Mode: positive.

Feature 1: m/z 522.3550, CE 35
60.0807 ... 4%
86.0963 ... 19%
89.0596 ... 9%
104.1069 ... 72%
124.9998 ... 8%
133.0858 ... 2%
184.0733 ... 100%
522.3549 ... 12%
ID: lysophosphatidylcholine; LPC 18:1; C26H52NO7P; [M+H]+. Eluted at 9.4 min.
Peaks: 86.0963: C5H12N+; 104.1069: C5H14NO+; 124.9998: C2H6O4P+; 184.0733: C5H15NO4P+; 522.3549: C26H53NO7P+ precursor

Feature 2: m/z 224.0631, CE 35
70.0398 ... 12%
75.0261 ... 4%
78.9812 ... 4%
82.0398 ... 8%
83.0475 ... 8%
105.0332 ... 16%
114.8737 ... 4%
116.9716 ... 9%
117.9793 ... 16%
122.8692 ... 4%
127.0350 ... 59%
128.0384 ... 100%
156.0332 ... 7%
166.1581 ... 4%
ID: Composition C10H8F2N3O+; not identified further. Possibly formed in the source. (p = 0.98). Eluted at 9.4 min.
Peaks: 82.0398: C3H4N3+ (C7H4F2O lost); 105.0332: C7H5O+ (C3H3F2N3 lost); 127.0350: C7H5F2+ (C3H3N3O lost); 128.0384: C5H5FN2O+•

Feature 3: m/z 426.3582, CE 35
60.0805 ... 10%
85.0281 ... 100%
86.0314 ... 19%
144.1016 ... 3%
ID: Composition C25H48NO4+; not identified further. Likely class: Fatty Acyls. (p = 1.00). Eluted at 9.4 min.
Peaks: 60.0805: C3H10N+; 85.0281: C4H5O2+

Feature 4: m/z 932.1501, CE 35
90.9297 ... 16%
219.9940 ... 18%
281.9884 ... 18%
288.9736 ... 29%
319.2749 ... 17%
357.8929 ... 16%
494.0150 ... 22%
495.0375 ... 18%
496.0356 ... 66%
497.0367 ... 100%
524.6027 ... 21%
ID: Unknown. Eluted at 9.4 min.

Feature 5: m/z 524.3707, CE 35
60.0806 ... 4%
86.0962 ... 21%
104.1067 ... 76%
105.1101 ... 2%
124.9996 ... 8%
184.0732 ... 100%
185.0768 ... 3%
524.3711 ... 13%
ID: [M+H]+ of LPC 18:0, C26H54NO7P (rule-based lipid annotation). Eluted at 9.4 min.
Peaks: 86.0962: C5H12N+; 104.1067: C5H14NO+; 124.9996: C2H6O4P+; 184.0732: C5H15NO4P+; 524.3711: C26H55NO7P+ precursor

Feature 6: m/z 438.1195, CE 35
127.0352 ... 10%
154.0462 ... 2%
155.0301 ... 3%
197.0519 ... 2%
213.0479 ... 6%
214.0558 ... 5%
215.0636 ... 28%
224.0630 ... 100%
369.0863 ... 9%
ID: Isavuconazole, C22H17F2N5OS, [M+H]+, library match (level 2). SMILES c1cc(F)cc(C(O)(Cn2cncn2)C(C)c2nc(-c3ccc(C#N)cc3)cs2)c1F Alternative with the same formula: Ravuconazole (CC(c1nc(-c2ccc(C#N)cc2)cs1)C(O)(Cn1cncn1)c1ccc(F)cc1F). (Benzenoids > Benzene and substituted derivatives). Eluted at 9.4 min.
Peaks: 127.0352: C7H5F2+; 154.0462: C8H6F2N+; 155.0301: C8H5F2O+; 197.0519: C9H7F2N2O+; 224.0630: C10H8F2N3O+; 369.0863: C20H15F2N2OS+ (C2H3N3 lost)

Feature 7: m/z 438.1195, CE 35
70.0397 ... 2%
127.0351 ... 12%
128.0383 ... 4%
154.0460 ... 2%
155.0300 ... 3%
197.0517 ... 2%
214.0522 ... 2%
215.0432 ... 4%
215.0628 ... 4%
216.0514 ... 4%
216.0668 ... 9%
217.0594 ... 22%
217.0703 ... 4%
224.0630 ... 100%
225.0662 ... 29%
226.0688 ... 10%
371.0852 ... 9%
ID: Ravuconazole, CC(c1nc(-c2ccc(C#N)cc2)cs1)C(O)(Cn1cncn1)c1ccc(F)cc1F or a close isomer (C22H17F2N5OS, [M+H]+). Likely class: Benzene and substituted derivatives. (p = 0.99). Eluted at 9.3 min.
Peaks: 127.0351: C7H5F2+; 215.0432: C9H9F2N2S+; 216.0668: C10H7FN5+; 217.0594: C9H11F2N2S+; 224.0630: C10H8F2N3O+
Chance of each structure for C22H17F2N5OS [M+H]+: Isavuconazole, CC(c1nc(-c2ccc(C#N)cc2)cs1)C(O)(Cn1cncn1)c1cc(F)ccc1F 30%; Ravuconazole, CC(c1nc(-c2ccc(C#N)cc2)cs1)C(O)(Cn1cncn1)c1ccc(F)cc1F 30%; other 40%

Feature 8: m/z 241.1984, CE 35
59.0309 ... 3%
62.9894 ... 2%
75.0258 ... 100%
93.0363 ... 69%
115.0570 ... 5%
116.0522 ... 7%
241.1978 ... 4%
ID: Not annotated. Eluted at 9.3 min.

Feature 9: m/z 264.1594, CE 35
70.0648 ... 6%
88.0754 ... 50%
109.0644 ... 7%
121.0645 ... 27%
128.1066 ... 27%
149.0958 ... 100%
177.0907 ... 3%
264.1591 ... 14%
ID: Composition C15H22NO3+; not identified further. Likely class: Organooxygen compounds. (p = 1.00). Eluted at 9.4 min.
Peaks: 70.0648: C4H8N+ (C11H14O3 lost); 88.0754: C4H10NO+ (C11H12O2 lost); 109.0644: C7H9O+ (C8H13NO2 lost); 121.0645: C8H9O+ (C7H13NO2 lost); 128.1066: C7H14NO+ (C8H8O2 lost); 149.0958: C10H13O+ (C5H9NO2 lost); 264.1591: C15H22NO3+ precursor

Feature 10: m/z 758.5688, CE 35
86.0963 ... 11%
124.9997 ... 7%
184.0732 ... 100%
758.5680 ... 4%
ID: Lipid PC 34:2 (C42H80NO8P, [M+H]+); chains and positions are not fixed. (p = 0.98). Eluted at 9.4 min.
Peaks: 86.0963: C5H12N+; 124.9997: C2H6O4P+; 184.0732: C5H15NO4P+; 758.5680: C42H81NO8P+ precursor

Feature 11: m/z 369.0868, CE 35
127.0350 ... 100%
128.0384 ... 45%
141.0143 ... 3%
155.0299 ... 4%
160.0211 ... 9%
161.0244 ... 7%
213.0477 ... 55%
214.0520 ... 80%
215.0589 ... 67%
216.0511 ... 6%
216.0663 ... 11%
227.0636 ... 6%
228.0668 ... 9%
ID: Unknown. Eluted at 9.4 min.

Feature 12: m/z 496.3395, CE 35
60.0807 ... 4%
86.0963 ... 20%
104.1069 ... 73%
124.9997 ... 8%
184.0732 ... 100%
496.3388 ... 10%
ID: lysophosphatidylcholine; LPC 16:0; C24H50NO7P; [M+H]+. Eluted at 9.4 min.
Peaks: 60.0807: C3H10N+; 86.0963: C5H12N+; 104.1069: C5H14NO+; 124.9997: C2H6O4P+; 184.0732: C5H15NO4P+; 496.3388: C24H51NO7P+ precursor

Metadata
Species: Homo sapiens
Instrument: Thermo Orbitrap Fusion Lumos Tribrid
Study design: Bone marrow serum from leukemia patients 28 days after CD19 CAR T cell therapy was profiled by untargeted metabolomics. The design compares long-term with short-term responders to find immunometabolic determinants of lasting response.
This injection: time: day 28 after CAR T infusion; treatment: CD19 CAR T cell therapy; method: reversed-phase positive; material: bone marrow serum; clinical group: leukemia, long-term responder to CD19 CAR T therapy
Title: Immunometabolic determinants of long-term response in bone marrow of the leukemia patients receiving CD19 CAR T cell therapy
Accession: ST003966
